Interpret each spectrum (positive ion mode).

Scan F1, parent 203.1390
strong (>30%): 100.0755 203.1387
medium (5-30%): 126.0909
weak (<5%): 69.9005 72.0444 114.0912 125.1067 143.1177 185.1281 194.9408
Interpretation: The ion is C9H19N2O3+. Likely class: Carboxylic acids and derivatives. (p = 1.00).
Fragment ions: 72.0444 C3H6NO+; 100.0755 C5H10NO+; 126.0909 C7H12NO+ (C2H7NO2 lost); 203.1387 C9H19N2O3+ precursor

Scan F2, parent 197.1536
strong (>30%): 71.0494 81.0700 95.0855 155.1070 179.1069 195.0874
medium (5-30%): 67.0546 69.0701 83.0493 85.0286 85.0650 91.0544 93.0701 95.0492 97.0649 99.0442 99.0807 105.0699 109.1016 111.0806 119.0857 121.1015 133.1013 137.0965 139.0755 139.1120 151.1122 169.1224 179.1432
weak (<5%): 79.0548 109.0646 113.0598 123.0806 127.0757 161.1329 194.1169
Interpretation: The ion is C12H21O2+. (p = 1.00).
Fragment ions: 67.0546 C5H7+; 69.0701 C5H9+; 71.0494 C4H7O+; 81.0700 C6H9+; 83.0493 C5H7O+; 85.0286 C4H5O2+; 85.0650 C5H9O+; 91.0544 C7H7+; 93.0701 C7H9+; 95.0492 C6H7O+; 95.0855 C7H11+; 97.0649 C6H9O+; 99.0442 C5H7O2+ (C7H14 lost); 99.0807 C6H11O+ (C6H10O lost); 105.0699 C8H9+ (C4H12O2 lost); 109.1016 C8H13+ (C4H8O2 lost); 111.0806 C7H11O+ (C5H10O lost); 113.0598 C6H9O2+ (C6H12 lost); 119.0857 C9H11+ (C3H10O2 lost); 121.1015 C9H13+ (C3H8O2 lost); 123.0806 C8H11O+ (C4H10O lost); 127.0757 C7H11O2+ (C5H10 lost); 133.1013 C10H13+ (C2H8O2 lost); 137.0965 C9H13O+ (C3H8O lost); 139.0755 C8H11O2+ (C4H10 lost); 139.1120 C9H15O+ (C3H6O lost); 151.1122 C10H15O+ (C2H6O lost); 155.1070 C9H15O2+ (C3H6 lost); 161.1329 C12H17+ (2 H2O lost); 169.1224 C10H17O2+ (C2H4 lost); 179.1432 C12H19O+ (H2O lost)

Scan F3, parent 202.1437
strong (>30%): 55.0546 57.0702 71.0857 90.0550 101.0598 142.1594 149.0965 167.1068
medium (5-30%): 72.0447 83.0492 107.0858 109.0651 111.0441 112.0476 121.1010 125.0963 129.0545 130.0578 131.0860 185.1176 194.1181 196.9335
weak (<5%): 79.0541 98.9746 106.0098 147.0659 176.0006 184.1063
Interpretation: The ion is C10H20NO3+. (p = 0.99).
Fragment ions: 55.0546 C4H7+; 57.0702 C4H9+; 71.0857 C5H11+; 79.0541 C6H7+; 83.0492 C5H7O+; 101.0598 C5H9O2+; 107.0858 C8H11+ (C2H9NO3 lost); 109.0651 C7H9O+ (C3H11NO2 lost); 111.0441 C6H7O2+ (C4H13NO lost); 121.1010 C9H13+ (CH7NO3 lost); 125.0963 C8H13O+ (C2H7NO2 lost); 129.0545 C6H9O3+ (C4H11N lost); 131.0860 C10H11+ (H9NO3 lost); 149.0965 C10H13O+ (2 H2O + NH3 lost); 167.1068 C10H15O2+ (H2O + NH3 lost); 185.1176 C10H17O3+ (NH3 lost)

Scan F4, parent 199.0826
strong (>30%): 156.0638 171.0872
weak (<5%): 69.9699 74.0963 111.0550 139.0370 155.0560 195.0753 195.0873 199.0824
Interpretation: C7H11N4O3+; most likely C7H10N4O3 as [M+H]+. No structure assigned. Likely class: Diazines. (p = 0.98).
Structure candidates for C7H10N4O3 [M+H]+, most likely first: 6-Amino-5-(N-methylformylamino)-1-methyluracil, CN(C=O)c1c(N)n(C)c(=O)[nH]c1=O, p=0.23; none of these, p=0.77
Fragment ions: 156.0638 C5H8N4O2+•; 171.0872 C6H11N4O2+ (CO lost); 199.0824 C7H11N4O3+ precursor

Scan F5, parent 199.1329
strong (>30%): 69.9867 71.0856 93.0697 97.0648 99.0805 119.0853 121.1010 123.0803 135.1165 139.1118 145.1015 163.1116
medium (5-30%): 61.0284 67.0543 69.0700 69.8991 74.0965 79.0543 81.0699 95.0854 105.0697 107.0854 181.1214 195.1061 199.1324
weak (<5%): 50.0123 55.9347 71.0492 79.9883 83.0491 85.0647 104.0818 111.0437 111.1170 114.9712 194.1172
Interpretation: C11H19O3+; most likely C11H18O3 as [M+H]+. No structure assigned. (p = 0.86).
Fragment ions: 61.0284 C2H5O2+; 67.0543 C5H7+; 69.0700 C5H9+; 71.0856 C5H11+; 79.0543 C6H7+; 81.0699 C6H9+; 93.0697 C7H9+; 95.0854 C7H11+; 97.0648 C6H9O+; 99.0805 C6H11O+; 105.0697 C8H9+ (C3H10O3 lost); 107.0854 C8H11+ (C3H8O3 lost); 119.0853 C9H11+ (C2H8O3 lost); 121.1010 C9H13+ (C2H6O3 lost); 123.0803 C8H11O+ (C3H8O2 lost); 135.1165 C10H15+ (CH2O2 + H2O lost); 139.1118 C9H15O+ (C2H4O2 lost); 145.1015 C11H13+ (3 H2O lost); 163.1116 C11H15O+ (2 H2O lost); 181.1214 C11H17O2+ (H2O lost); 199.1324 C11H19O3+ precursor

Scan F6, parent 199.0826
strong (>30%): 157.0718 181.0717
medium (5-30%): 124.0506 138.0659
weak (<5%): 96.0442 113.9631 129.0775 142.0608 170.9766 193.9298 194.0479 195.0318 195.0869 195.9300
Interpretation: C7H11N4O3+; most likely C7H10N4O3 as [M+H]+. No structure assigned. Likely class: Organonitrogen compounds. (p = 0.99).
Structure candidates for C7H10N4O3 [M+H]+, most likely first: 5-Acetylamino-6-amino-3-methyluracil, CC(=O)Nc1c(N)[nH]c(=O)n(C)c1=O, p=0.30; 6-amino-5[N-methylformylamino]-1-methyluracil, CC(=O)Nc1c(O)nc(=O)n(C)c1N, p=0.05; 2-hydroxy-1,7-dimethyl-3,9-dihydro-2H-purine-6,8-dione, CN1C(=O)c2c([nH]c(=O)n2C)NC1O, p=0.04; none of these, p=0.61
Fragment ions: 124.0506 C5H6N3O+ (C2H5NO2 lost); 138.0659 C6H8N3O+ (CH3NO2 lost); 142.0608 C5H8N3O2+ (C2H3NO lost); 157.0718 C5H9N4O2+ (C2H2O lost); 181.0717 C7H9N4O2+ (H2O lost)

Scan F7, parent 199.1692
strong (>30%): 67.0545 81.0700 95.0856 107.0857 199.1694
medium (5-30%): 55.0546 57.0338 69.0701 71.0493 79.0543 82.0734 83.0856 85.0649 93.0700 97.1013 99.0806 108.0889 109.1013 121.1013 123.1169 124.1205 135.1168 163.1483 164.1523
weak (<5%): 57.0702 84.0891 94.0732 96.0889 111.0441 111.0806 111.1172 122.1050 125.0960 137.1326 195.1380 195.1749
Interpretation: The ion is C12H23O2+. (p = 1.00).
Fragment ions: 55.0546 C4H7+; 57.0338 C3H5O+; 67.0545 C5H7+; 69.0701 C5H9+; 71.0493 C4H7O+; 79.0543 C6H7+; 81.0700 C6H9+; 83.0856 C6H11+; 85.0649 C5H9O+; 93.0700 C7H9+; 95.0856 C7H11+; 97.1013 C7H13+; 99.0806 C6H11O+; 107.0857 C8H11+ (C4H12O2 lost); 109.1013 C8H13+ (C4H10O2 lost); 121.1013 C9H13+ (C3H10O2 lost); 123.1169 C9H15+ (C3H8O2 lost); 135.1168 C10H15+ (C2H8O2 lost); 163.1483 C12H19+ (2 H2O lost); 199.1694 C12H23O2+ precursor

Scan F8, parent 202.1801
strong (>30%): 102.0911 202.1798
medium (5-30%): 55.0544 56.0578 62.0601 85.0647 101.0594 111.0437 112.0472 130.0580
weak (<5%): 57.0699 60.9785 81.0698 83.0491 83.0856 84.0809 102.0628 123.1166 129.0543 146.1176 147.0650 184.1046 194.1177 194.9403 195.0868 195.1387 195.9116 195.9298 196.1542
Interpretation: [M+H]+ of C11H23NO2. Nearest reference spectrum 4-Hydroxy-1-(2-hydroxyethyl)-2,2,6,6-tetramethylpiperidine, CC1(C)CC(O)CC(C)(C)N1CCO; the fit is partial, so an isomer is as likely. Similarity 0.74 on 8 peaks.
Fragment ions: 62.0601 C2H8NO+; 81.0698 C6H9+; 83.0856 C6H11+; 84.0809 C5H10N+; 85.0647 C5H9O+; 102.0911 C5H12NO+; 123.1166 C9H15+ (C2H9NO2 lost); 146.1176 C7H16NO2+ (C4H8 lost); 202.1798 C11H24NO2+ precursor

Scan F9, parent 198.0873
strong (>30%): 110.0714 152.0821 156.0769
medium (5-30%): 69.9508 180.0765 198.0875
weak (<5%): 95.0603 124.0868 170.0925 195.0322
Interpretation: Level 2: N-Acetylhistidine | C8H11N3O3 | [M+H]+ | C(Cc1cnc[nH]1)(NC(C)=O)C(=O)O. Compound class: Carboxylic acids and derivatives. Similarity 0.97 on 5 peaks.
Fragment ions: 95.0603 C5H7N2+; 110.0714 C5H8N3+ histidine immonium; 152.0821 C7H10N3O+ (CH2O2 lost); 156.0769 C6H10N3O2+ (C2H2O lost); 180.0765 C8H10N3O2+ (H2O lost); 198.0875 C8H12N3O3+ precursor

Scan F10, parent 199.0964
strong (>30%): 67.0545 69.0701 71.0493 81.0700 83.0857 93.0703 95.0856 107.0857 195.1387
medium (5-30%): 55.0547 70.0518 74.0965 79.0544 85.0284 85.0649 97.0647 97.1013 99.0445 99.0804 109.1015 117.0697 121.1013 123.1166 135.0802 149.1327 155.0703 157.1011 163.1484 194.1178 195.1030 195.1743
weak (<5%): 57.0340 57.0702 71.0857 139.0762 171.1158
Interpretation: C10H15O4+; most likely C10H14O4 as [M+H]+. No structure assigned. (p = 0.95).
Fragment ions: 55.0547 C4H7+; 57.0340 C3H5O+; 57.0702 C4H9+; 67.0545 C5H7+; 69.0701 C5H9+; 71.0493 C4H7O+; 71.0857 C5H11+; 79.0544 C6H7+; 81.0700 C6H9+; 83.0857 C6H11+; 85.0284 C4H5O2+; 85.0649 C5H9O+; 93.0703 C7H9+; 95.0856 C7H11+; 97.0647 C6H9O+; 97.1013 C7H13+; 99.0445 C5H7O2+; 99.0804 C6H11O+; 107.0857 C8H11+ (C2H4O4 lost); 109.1015 C8H13+ (C2H2O4 lost); 117.0697 C9H9+ (CH6O4 lost); 121.1013 C9H13+ (CH2O4 lost); 135.0802 C9H11O+ (CH2O2 + H2O lost); 139.0762 C8H11O2+ (C2H4O2 lost); 155.0703 C8H11O3+ (C2H4O lost)

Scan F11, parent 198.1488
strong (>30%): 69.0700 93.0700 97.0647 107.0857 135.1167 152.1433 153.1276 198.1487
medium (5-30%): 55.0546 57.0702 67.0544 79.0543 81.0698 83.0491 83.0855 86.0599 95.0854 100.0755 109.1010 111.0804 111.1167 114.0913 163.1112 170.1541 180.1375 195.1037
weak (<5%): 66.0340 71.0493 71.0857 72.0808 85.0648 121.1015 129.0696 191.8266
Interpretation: The ion is C11H20NO2+. (p = 1.00).
Fragment ions: 55.0546 C4H7+; 57.0702 C4H9+; 67.0544 C5H7+; 69.0700 C5H9+; 71.0493 C4H7O+; 71.0857 C5H11+; 72.0808 C4H10N+; 79.0543 C6H7+; 81.0698 C6H9+; 83.0491 C5H7O+; 83.0855 C6H11+; 85.0648 C5H9O+; 86.0599 C4H8NO+; 93.0700 C7H9+; 95.0854 C7H11+; 97.0647 C6H9O+; 100.0755 C5H10NO+ (C6H10O lost); 107.0857 C8H11+ (C3H9NO2 lost); 109.1010 C8H13+ (C3H7NO2 lost); 111.0804 C7H11O+ (C4H9NO lost); 111.1167 C8H15+ (C3H5NO2 lost); 114.0913 C6H12NO+ (C5H8O lost); 121.1015 C9H13+ (C2H7NO2 lost); 135.1167 C10H15+ (CH5NO2 lost); 152.1433 C10H18N+ (CH2O2 lost); 153.1276 C10H17O+ (CH3NO lost); 163.1112 C11H15O+ (H2O + NH3 lost); 170.1541 C10H20NO+ (CO lost); 180.1375 C11H18NO+ (H2O lost); 198.1487 C11H20NO2+ precursor

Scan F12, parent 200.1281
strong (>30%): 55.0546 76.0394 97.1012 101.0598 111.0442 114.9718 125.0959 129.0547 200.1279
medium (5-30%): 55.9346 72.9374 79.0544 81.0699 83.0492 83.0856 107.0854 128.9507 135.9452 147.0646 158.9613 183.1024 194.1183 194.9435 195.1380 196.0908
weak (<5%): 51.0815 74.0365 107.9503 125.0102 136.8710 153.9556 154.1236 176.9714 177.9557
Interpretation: The ion is C10H18NO3+. Likely class: Carboxylic acids and derivatives. (p = 1.00).
Structure candidates for C10H19NO4 [M+H-H2O]+, most likely first: 2-(3-hydroxyoctanoylamino)acetic acid, CCCCCC(O)CC(=O)NCC(=O)O (in silico), p=0.09; none of these, p=0.91
Fragment ions: 55.0546 C4H7+; 76.0394 C2H6NO2+; 79.0544 C6H7+; 81.0699 C6H9+; 83.0492 C5H7O+; 83.0856 C6H11+; 97.1012 C7H13+; 101.0598 C5H9O2+ (C5H9NO lost); 107.0854 C8H11+ (C2H7NO3 lost); 111.0442 C6H7O2+ (C4H11NO lost); 125.0959 C8H13O+ (C2H5NO2 lost); 129.0547 C6H9O3+ (C4H9N lost); 154.1236 C9H16NO+ (CH2O2 lost); 183.1024 C10H15O3+ (NH3 lost); 200.1279 C10H18NO3+ precursor

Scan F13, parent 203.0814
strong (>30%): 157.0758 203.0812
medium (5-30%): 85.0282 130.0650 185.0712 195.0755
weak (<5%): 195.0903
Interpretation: The ion is C11H11N2O2+. (p = 1.00).
Structure candidates for C11H10N2O2 [M+H]+, most likely first: Imino-tryptophan, N=C(Cc1c[nH]c2ccccc12)C(=O)O, p=0.11; none of these, p=0.89
Fragment ions: 85.0282 C4H5O2+; 130.0650 C9H8N+ (C2H3NO2 lost); 157.0758 C10H9N2+ (CH2O2 lost); 185.0712 C11H9N2O+ (H2O lost); 203.0812 C11H11N2O2+ precursor

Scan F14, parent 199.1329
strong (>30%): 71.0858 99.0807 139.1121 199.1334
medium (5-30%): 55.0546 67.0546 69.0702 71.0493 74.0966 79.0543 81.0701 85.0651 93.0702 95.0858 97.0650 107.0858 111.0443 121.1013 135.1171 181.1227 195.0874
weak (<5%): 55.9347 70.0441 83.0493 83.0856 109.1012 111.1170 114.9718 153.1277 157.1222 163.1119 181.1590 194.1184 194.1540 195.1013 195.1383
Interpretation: The ion is C11H19O3+. (p = 0.99).
Fragment ions: 55.0546 C4H7+; 67.0546 C5H7+; 69.0702 C5H9+; 71.0493 C4H7O+; 71.0858 C5H11+; 79.0543 C6H7+; 81.0701 C6H9+; 83.0493 C5H7O+; 83.0856 C6H11+; 85.0651 C5H9O+; 93.0702 C7H9+; 95.0858 C7H11+; 97.0650 C6H9O+; 99.0807 C6H11O+; 107.0858 C8H11+ (C3H8O3 lost); 111.0443 C6H7O2+ (C5H12O lost); 121.1013 C9H13+ (C2H6O3 lost); 135.1171 C10H15+ (CH2O2 + H2O lost); 139.1121 C9H15O+ (C2H4O2 lost); 157.1222 C9H17O2+ (C2H2O lost); 181.1227 C11H17O2+ (H2O lost); 199.1334 C11H19O3+ precursor

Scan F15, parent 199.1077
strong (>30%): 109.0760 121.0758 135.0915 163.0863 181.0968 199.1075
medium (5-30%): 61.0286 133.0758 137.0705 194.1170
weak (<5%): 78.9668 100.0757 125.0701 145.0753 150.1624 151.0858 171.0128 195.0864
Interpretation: C9H15N2O3+; most likely C9H14N2O3 as [M+H]+. No structure assigned. Likely class: Diazines. (p = 0.97).
Structure candidates for C9H14N2O3 [M+H]+, most likely first: 2-Methyl-3-(2',3',4'-trihydroxybutyl)pyrazine, Cc1nccnc1CC(O)C(O)CO, p=0.26; 4-(6-methylpyrazin-2-yl)butane-1,2,3-triol, Cc1cncc(CC(O)C(O)CO)n1, p=0.22; none of these, p=0.52
Fragment ions: 61.0286 C2H5O2+; 109.0760 C6H9N2+ (C3H6O3 lost); 121.0758 C7H9N2+ (C2H6O3 lost); 133.0758 C8H9N2+ (CH6O3 lost); 135.0915 C8H11N2+ (CH2O2 + H2O lost); 137.0705 C7H9N2O+ (C2H6O2 lost); 151.0858 C8H11N2O+ (CH4O2 lost); 163.0863 C9H11N2O+ (2 H2O lost); 181.0968 C9H13N2O2+ (H2O lost); 199.1075 C9H15N2O3+ precursor

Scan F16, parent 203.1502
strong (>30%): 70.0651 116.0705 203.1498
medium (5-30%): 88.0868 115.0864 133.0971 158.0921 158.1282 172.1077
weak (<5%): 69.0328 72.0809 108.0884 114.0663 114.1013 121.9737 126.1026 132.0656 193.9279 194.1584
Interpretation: C8H18N4O2, seen as [M+H]+. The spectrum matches Symmetric dimethylarginine, CN=C(NC)NCCCC(N)C(=O)O (MSI level 2). Ambiguous: N,N-dimethylarginine (CN(C)C(=N)NCCCC(N)C(=O)O) fits too. Compound class: Organic acids and derivatives > Carboxylic acids and derivatives. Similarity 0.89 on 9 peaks.
Fragment ions: 70.0651 C4H8N+; 72.0809 C4H10N+; 88.0868 C3H10N3+; 115.0864 C5H11N2O+ (C3H8N2O lost); 116.0705 C5H10NO2+ (C3H9N3 lost); 126.1026 C6H12N3+ (C2H7NO2 lost); 133.0971 C5H13N2O2+ (C3H6N2 lost); 158.1282 C7H16N3O+ (CH3NO lost); 172.1077 C7H14N3O2+ (CH5N lost); 203.1498 C8H19N4O2+ precursor

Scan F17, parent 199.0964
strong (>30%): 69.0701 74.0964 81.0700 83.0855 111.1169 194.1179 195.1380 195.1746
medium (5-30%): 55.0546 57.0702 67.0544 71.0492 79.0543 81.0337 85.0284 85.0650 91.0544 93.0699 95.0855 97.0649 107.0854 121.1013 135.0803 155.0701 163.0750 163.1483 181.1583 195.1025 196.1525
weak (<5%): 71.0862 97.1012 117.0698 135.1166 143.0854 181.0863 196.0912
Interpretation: C10H15O4+; most likely C10H14O4 as [M+H]+. No structure assigned. (p = 0.95).
Fragment ions: 55.0546 C4H7+; 57.0702 C4H9+; 67.0544 C5H7+; 69.0701 C5H9+; 71.0492 C4H7O+; 71.0862 C5H11+; 79.0543 C6H7+; 81.0337 C5H5O+; 81.0700 C6H9+; 83.0855 C6H11+; 85.0284 C4H5O2+; 85.0650 C5H9O+; 91.0544 C7H7+; 93.0699 C7H9+; 95.0855 C7H11+; 97.0649 C6H9O+; 97.1012 C7H13+; 107.0854 C8H11+ (C2H4O4 lost); 111.1169 C8H15+ (C2O4 lost); 117.0698 C9H9+ (CH6O4 lost); 121.1013 C9H13+ (CH2O4 lost); 135.0803 C9H11O+ (CH2O2 + H2O lost); 155.0701 C8H11O3+ (C2H4O lost); 163.0750 C10H11O2+ (2 H2O lost)

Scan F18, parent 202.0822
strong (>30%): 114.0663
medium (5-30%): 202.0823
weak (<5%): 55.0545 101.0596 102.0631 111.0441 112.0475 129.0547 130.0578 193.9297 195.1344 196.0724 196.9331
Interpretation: C7H12N3O4+; most likely C7H11N3O4 as [M+H]+. No structure assigned. (p = 0.78).
Fragment ions: 114.0663 C4H8N3O+ (C3H4O3 lost); 202.0823 C7H12N3O4+ precursor
